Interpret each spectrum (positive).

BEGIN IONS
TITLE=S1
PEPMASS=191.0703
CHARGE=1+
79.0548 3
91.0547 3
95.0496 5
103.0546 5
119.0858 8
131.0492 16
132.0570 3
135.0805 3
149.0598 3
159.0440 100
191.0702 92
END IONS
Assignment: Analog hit: Sinapyl alcohol | COc1cc(C=CCO)cc(OC)c1O | [M+H-H2O]+ | delta -2.0157 | -H2. (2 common, 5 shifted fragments) That gives C11H11O3+. The formula is firmer than the structure. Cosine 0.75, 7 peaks. Retention time: 80 s.
Peaks: 79.0548: C6H7+; 91.0547: C7H7+; 95.0496: C6H7O+; 103.0546: C8H7+; 119.0858: C9H11+; 131.0492: C9H7O+; 135.0805: C9H11O+; 149.0598: C9H9O2+; 159.0440: C10H7O2+; 191.0702: precursor

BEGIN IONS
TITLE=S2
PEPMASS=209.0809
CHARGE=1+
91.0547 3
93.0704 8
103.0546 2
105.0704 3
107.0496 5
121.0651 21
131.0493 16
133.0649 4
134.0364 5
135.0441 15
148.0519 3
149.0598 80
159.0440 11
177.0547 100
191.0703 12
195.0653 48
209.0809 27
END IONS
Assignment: Composition C11H13O4+; not identified further. May be an in-source fragment. Estimated probability 1.00. Retention time: 80 s.
Peaks: 93.0704: C7H9+; 107.0496: C7H7O+; 121.0651: C8H9O+; 131.0493: C9H7O+; 135.0441: C8H7O2+; 149.0598: C9H9O2+; 159.0440: C10H7O2+; 177.0547: C10H9O3+; 191.0703: C11H11O3+; 195.0653: C10H11O4+; 209.0809: precursor

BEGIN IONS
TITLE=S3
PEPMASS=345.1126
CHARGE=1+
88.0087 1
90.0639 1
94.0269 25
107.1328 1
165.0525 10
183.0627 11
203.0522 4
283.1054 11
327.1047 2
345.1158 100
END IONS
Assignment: No annotation. Retention time: 82 s.

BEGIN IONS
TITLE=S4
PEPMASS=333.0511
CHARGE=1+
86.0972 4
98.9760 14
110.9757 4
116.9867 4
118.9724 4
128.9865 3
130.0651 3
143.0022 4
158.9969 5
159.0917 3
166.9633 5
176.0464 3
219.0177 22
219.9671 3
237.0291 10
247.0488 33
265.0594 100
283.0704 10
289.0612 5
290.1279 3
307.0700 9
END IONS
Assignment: No annotation. Retention time: 83 s.

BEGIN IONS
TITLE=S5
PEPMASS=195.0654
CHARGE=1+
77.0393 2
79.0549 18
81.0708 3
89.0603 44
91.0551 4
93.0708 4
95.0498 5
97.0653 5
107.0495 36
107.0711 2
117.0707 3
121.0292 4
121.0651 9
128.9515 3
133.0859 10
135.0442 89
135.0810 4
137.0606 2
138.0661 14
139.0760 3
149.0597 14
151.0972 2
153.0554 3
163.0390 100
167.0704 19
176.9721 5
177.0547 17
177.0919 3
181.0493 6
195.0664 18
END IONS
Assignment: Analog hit: Vanylglycol | COc1cc(C(O)CO)ccc1O | [M+H-H2O]+ | delta +27.9949 | +CO. 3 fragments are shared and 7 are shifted. That gives C10H11O4+. The link is tentative. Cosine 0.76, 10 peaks. Possibly an in-source product of S2. Retention time: 83 s.
Peaks: 79.0549: C6H7+; 91.0551: C7H7+; 95.0498: C6H7O+; 107.0495: C7H7O+; 121.0292: C7H5O2+; 121.0651: C8H9O+; 135.0442: C8H7O2+; 137.0606: C8H9O2+; 149.0597: C9H9O2+; 153.0554: C8H9O3+; 163.0390: C9H7O3+; 167.0704: C9H11O3+; 177.0547: C10H9O3+; 181.0493: C9H9O4+; 195.0664: precursor

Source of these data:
Source: Stachytarpheta cayennensis
Acquired on: Q Exactive
Material: plant
Extract: methanol-water (4:1)
Method: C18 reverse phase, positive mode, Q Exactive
Latitude and longitude as deposited: 21.62 N, 158.02 W
Study: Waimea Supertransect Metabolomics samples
